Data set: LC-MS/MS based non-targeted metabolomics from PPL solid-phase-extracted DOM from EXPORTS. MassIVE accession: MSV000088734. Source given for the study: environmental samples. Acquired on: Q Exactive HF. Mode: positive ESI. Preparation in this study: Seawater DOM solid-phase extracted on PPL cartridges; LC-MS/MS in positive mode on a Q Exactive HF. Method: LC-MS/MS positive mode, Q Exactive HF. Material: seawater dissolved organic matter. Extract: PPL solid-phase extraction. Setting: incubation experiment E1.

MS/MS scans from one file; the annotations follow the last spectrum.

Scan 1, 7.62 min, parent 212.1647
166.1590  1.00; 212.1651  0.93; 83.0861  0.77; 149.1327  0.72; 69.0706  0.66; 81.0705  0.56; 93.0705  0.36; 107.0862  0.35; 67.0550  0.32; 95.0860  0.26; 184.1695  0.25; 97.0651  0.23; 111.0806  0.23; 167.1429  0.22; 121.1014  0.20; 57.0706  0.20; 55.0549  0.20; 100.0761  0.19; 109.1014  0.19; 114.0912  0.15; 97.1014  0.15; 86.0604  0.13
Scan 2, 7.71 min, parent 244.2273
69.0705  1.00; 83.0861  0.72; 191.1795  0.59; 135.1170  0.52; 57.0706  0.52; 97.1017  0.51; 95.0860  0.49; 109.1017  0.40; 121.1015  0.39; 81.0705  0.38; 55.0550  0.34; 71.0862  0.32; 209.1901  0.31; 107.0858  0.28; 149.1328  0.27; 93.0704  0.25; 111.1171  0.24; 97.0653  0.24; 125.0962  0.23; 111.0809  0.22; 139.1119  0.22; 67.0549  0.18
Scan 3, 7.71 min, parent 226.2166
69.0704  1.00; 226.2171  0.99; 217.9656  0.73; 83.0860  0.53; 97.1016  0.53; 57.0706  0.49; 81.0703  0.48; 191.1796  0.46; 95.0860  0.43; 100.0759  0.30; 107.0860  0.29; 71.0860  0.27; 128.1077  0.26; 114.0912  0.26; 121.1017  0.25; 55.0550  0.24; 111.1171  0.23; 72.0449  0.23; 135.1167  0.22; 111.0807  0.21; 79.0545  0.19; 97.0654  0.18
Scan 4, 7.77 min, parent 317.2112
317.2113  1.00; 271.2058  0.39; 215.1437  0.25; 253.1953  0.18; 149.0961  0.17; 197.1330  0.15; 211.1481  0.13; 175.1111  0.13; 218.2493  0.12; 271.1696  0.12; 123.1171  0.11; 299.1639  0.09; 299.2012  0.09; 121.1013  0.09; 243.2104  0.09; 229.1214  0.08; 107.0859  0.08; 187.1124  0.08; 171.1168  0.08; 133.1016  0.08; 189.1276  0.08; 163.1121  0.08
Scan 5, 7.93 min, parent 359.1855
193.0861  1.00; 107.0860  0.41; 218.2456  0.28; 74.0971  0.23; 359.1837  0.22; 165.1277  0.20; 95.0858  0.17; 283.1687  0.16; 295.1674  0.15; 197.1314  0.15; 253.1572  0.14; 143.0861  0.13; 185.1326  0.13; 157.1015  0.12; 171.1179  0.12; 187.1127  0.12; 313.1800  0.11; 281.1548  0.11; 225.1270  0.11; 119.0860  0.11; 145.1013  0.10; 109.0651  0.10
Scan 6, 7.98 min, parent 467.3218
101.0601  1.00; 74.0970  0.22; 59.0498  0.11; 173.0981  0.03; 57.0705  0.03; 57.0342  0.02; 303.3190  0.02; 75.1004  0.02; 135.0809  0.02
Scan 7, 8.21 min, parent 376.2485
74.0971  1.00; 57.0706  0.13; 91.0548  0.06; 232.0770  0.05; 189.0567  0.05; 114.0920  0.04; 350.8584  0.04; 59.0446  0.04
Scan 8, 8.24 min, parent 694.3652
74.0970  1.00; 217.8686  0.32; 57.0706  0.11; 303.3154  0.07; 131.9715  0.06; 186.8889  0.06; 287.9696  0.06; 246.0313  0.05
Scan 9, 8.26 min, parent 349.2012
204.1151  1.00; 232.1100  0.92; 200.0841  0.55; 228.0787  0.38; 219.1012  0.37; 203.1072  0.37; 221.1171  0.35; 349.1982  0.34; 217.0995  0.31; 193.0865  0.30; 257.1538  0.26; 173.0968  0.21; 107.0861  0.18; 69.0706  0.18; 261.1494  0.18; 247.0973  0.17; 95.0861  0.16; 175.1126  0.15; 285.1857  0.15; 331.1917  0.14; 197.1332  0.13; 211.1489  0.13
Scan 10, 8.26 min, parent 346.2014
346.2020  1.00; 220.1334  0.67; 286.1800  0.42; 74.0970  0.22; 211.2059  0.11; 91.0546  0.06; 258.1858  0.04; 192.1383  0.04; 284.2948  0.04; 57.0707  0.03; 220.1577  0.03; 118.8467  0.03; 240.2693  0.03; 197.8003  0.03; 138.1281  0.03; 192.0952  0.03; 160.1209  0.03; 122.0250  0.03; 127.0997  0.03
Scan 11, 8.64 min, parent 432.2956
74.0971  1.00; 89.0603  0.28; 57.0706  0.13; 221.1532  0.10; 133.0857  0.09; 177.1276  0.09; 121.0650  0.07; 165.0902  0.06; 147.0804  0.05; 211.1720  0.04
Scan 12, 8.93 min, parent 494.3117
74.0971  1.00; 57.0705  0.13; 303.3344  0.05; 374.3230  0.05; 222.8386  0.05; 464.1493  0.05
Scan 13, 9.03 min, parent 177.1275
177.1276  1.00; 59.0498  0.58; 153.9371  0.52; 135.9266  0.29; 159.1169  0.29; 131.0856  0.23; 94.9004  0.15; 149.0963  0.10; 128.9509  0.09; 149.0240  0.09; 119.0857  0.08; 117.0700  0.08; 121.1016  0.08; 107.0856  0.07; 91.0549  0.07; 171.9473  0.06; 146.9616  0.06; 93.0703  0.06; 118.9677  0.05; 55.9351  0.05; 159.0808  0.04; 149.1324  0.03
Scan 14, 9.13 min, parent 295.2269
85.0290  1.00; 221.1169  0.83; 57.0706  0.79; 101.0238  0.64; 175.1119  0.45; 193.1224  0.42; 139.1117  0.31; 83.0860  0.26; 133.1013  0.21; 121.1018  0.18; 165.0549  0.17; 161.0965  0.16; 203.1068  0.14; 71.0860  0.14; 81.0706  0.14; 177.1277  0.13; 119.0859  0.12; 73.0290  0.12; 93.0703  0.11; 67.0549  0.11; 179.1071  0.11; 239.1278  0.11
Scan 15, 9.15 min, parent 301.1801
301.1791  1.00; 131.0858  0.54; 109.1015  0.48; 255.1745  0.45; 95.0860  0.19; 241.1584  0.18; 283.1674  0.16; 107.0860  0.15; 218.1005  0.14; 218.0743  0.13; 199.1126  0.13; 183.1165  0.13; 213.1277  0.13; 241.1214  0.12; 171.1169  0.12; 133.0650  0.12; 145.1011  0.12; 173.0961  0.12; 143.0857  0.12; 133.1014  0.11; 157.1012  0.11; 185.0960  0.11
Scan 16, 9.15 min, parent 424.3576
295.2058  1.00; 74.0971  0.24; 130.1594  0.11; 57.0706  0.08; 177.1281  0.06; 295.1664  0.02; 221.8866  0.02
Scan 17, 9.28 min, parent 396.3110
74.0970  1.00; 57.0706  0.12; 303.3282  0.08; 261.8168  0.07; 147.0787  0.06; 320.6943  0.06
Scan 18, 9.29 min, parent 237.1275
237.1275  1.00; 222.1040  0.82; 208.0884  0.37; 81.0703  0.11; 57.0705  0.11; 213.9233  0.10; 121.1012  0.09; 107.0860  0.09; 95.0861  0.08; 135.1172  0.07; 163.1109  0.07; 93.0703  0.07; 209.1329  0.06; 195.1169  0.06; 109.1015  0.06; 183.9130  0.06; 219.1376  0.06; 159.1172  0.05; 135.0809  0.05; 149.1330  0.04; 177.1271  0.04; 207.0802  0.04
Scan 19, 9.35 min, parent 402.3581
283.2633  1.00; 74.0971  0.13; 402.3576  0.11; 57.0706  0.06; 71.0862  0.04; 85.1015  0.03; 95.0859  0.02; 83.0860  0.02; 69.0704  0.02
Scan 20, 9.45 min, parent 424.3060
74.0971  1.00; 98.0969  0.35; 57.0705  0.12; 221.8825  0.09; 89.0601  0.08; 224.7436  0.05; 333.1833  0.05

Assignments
1 (212.1647): Ion formula C12H22NO2+; adduct and structure open.
Assigned peaks: 55.0549 C4H7+; 57.0706 C4H9+; 67.0550 C5H7+; 69.0706 C5H9+; 81.0705 C6H9+; 83.0861 C6H11+; 86.0604 C4H8NO+; 93.0705 C7H9+; 95.0860 C7H11+; 97.0651 C6H9O+; 97.1014 C7H13+; 100.0761 C5H10NO+; 107.0862 C8H11+; 109.1014 C8H13+; 111.0806 C7H11O+; 114.0912 C6H12NO+; 121.1014 C9H13+; 149.1327 C11H17+; 166.1590 C11H20N+; 167.1429 C11H19O+; 184.1695 C11H22NO+; 212.1651 precursor
Chance of each structure: azacyclotridecane-2,13-dione, O=C1CCCCCCCCCCC(=O)N1 as [M+H]+ 16%; 12-amino-12-oxododecanoic acid, NC(=O)CCCCCCCCCCC(=O)O as [M+H-H2O]+ (in silico) 9%; not listed 75%
2 (244.2273): Ion formula C14H30NO2+; adduct and structure open. Likely class: Fatty Acyls.
Assigned peaks: 55.0550 C4H7+; 57.0706 C4H9+; 67.0549 C5H7+; 69.0705 C5H9+; 71.0862 C5H11+; 81.0705 C6H9+; 83.0861 C6H11+; 93.0704 C7H9+; 95.0860 C7H11+; 97.0653 C6H9O+; 97.1017 C7H13+; 107.0858 C8H11+; 109.1017 C8H13+; 111.0809 C7H11O+; 111.1171 C8H15+; 121.1015 C9H13+; 125.0962 C8H13O+; 149.1328 C11H17+; 191.1795 C14H23+; 209.1901 C14H25O+
3 (226.2166): Ion formula C14H28NO+; adduct and structure open. Likely class: Fatty Acyls. Confidence 1.00.
Assigned peaks: 55.0550 C4H7+; 57.0706 C4H9+; 69.0704 C5H9+; 71.0860 C5H11+; 72.0449 C3H6NO+; 79.0545 C6H7+; 81.0703 C6H9+; 83.0860 C6H11+; 95.0860 C7H11+; 97.0654 C6H9O+; 97.1016 C7H13+; 100.0759 C5H10NO+; 107.0860 C8H11+; 111.0807 C7H11O+; 111.1171 C8H15+; 114.0912 C6H12NO+; 121.1017 C9H13+; 128.1077 C7H14NO+; 191.1796 C14H23+; 226.2171 precursor
4 (317.2112): Ion formula C20H29O3+; adduct and structure open. Likely class: Prenol lipids.
Assigned peaks: 107.0859 C8H11+; 121.1013 C9H13+; 123.1171 C9H15+; 133.1016 C10H13+; 149.0961 C10H13O+; 163.1121 C11H15O+; 171.1168 C13H15+; 187.1124 C13H15O+; 189.1276 C13H17O+; 197.1330 C15H17+; 211.1481 C16H19+; 215.1437 C15H19O+; 253.1953 C19H25+; 271.1696 C18H23O2+; 271.2058 C19H27O+; 299.2012 C20H27O2+; 317.2113 precursor
5 (359.1855): Ion formula C21H27O5+; adduct and structure open. Confidence 0.99.
Assigned peaks: 95.0858 C7H11+; 107.0860 C8H11+; 109.0651 C7H9O+; 119.0860 C9H11+; 143.0861 C11H11+; 145.1013 C11H13+; 157.1015 C12H13+; 165.1277 C11H17O+; 171.1179 C13H15+; 185.1326 C14H17+; 187.1127 C13H15O+; 193.0861 C11H13O3+; 281.1548 C19H21O2+; 313.1800 C20H25O3+; 359.1837 precursor
6 (467.3218): Ion formula C23H47O9+; adduct and structure open. This ion alone may not settle the call.
Assigned peaks: 59.0498 C3H7O+; 101.0601 C5H9O2+
7 (376.2485): Ion formula C22H34NO4+; adduct and structure open.
Assigned peaks: 57.0706 C4H9+; 74.0971 C4H12N+; 91.0548 C7H7+; 114.0920 C6H12NO+
8 (694.3652): Unassigned.
9 (349.2012): Likely formula C20H28O5 ([M+H]+, ion C20H29O5+).
Assigned peaks: 69.0706 C5H9+; 95.0861 C7H11+; 107.0861 C8H11+; 173.0968 C12H13O+; 175.1126 C12H15O+; 193.0865 C11H13O3+; 197.1332 C15H17+; 200.0841 C13H12O2+•; 203.1072 C13H15O2+; 204.1151 C13H16O2+•; 211.1489 C16H19+; 221.1171 C13H17O3+; 232.1100 C14H16O3+•; 247.0973 C14H15O4+; 257.1538 C17H21O2+; 261.1494 C16H21O3+; 285.1857 C19H25O2+; 331.1917 C20H27O4+; 349.1982 precursor
10 (346.2014): Ion formula C20H28NO4+; adduct and structure open.
Assigned peaks: 57.0707 C4H9+; 74.0970 C4H12N+; 91.0546 C7H7+; 138.1281 C9H16N+; 192.1383 C12H18NO+; 220.1334 C13H18NO2+; 258.1858 C17H24NO+; 346.2020 precursor
11 (432.2956): Ion formula C22H42NO7+; adduct and structure open. Confidence 0.99.
Assigned peaks: 57.0706 C4H9+; 89.0603 C4H9O2+; 121.0650 C8H9O+; 133.0857 C6H13O3+; 147.0804 C10H11O+; 177.1276 C12H17O+
12 (494.3117): Ion formula C27H44NO7+; adduct and structure open. This ion alone may not settle the call. Confidence 0.91.
Assigned peaks: 57.0705 C4H9+; 74.0971 C4H12N+
13 (177.1275): Ion formula C12H17O+; adduct and structure open.
Assigned peaks: 59.0498 C3H7O+; 91.0549 C7H7+; 93.0703 C7H9+; 107.0856 C8H11+; 117.0700 C9H9+; 119.0857 C9H11+; 121.1016 C9H13+; 131.0856 C10H11+; 149.0963 C10H13O+; 149.1324 C11H17+; 159.1169 C12H15+; 177.1276 precursor
14 (295.2269): Ion formula C18H31O3+; adduct and structure open. Confidence 1.00.
Assigned peaks: 57.0706 C4H9+; 67.0549 C5H7+; 71.0860 C5H11+; 73.0290 C3H5O2+; 81.0706 C6H9+; 83.0860 C6H11+; 85.0290 C4H5O2+; 93.0703 C7H9+; 101.0238 C4H5O3+; 119.0859 C9H11+; 121.1018 C9H13+; 133.1013 C10H13+; 139.1117 C9H15O+; 161.0965 C11H13O+; 177.1277 C12H17O+; 179.1071 C11H15O2+; 193.1224 C12H17O2+
15 (301.1801): Likely formula C19H24O3 ([M+H]+, ion C19H25O3+). Confidence 0.89.
Assigned peaks: 95.0860 C7H11+; 107.0860 C8H11+; 109.1015 C8H13+; 131.0858 C10H11+; 133.0650 C9H9O+; 133.1014 C10H13+; 143.0857 C11H11+; 145.1011 C11H13+; 157.1012 C12H13+; 171.1169 C13H15+; 173.0961 C12H13O+; 183.1165 C14H15+; 185.0960 C13H13O+; 199.1126 C14H15O+; 213.1277 C15H17O+; 255.1745 C18H23O+; 301.1791 precursor
Chance of each structure for C19H24O3 [M+H]+: Angustanoic acid G, CC(=O)c1ccc2c(c1)CCC1C(C)(C(=O)O)CCCC21C 49%; not listed 51%
16 (424.3576): Likely formula C29H45NO ([M+H]+, ion C29H46NO+).
Assigned peaks: 57.0706 C4H9+; 74.0971 C4H12N+; 130.1594 C8H20N+; 177.1281 C12H17O+; 295.2058 C21H27O+
Chance of each structure for C29H45NO [M+H]+: CC(C)(C)c1cc(C(c2ccccc2)N(C(C)(C)C)C(C)(C)C)c(O)c(C(C)(C)C)c1 (in silico) 8%; 2,6-ditert-butyl-4-[(dibutylamino)-phenylmethyl]phenol, CCCCN(CCCC)C(c1ccccc1)c1cc(C(C)(C)C)c(O)c(C(C)(C)C)c1 6%; not listed 86%
17 (396.3110): Ion formula C23H42NO4+; adduct and structure open. Confidence 0.96.
Assigned peaks: 57.0706 C4H9+; 74.0970 C4H12N+
18 (237.1275): Ion formula C17H17O+; adduct and structure open. Confidence 0.97.
Assigned peaks: 57.0705 C4H9+; 81.0703 C6H9+; 93.0703 C7H9+; 95.0861 C7H11+; 107.0860 C8H11+; 121.1012 C9H13+; 135.0809 C9H11O+; 195.1169 C15H15+; 207.0802 C15H11O+; 208.0884 C15H12O+•; 209.1329 C16H17+; 222.1040 C16H14O+•; 237.1275 precursor
19 (402.3581): Ion formula C23H48NO4+; adduct and structure open.
Assigned peaks: 57.0706 C4H9+; 74.0971 C4H12N+; 283.2633 C18H35O2+; 402.3576 precursor
20 (424.3060): Ion formula C24H42NO5+; adduct and structure open. Confidence 0.90.
Assigned peaks: 57.0705 C4H9+; 74.0971 C4H12N+; 98.0969 C6H12N+
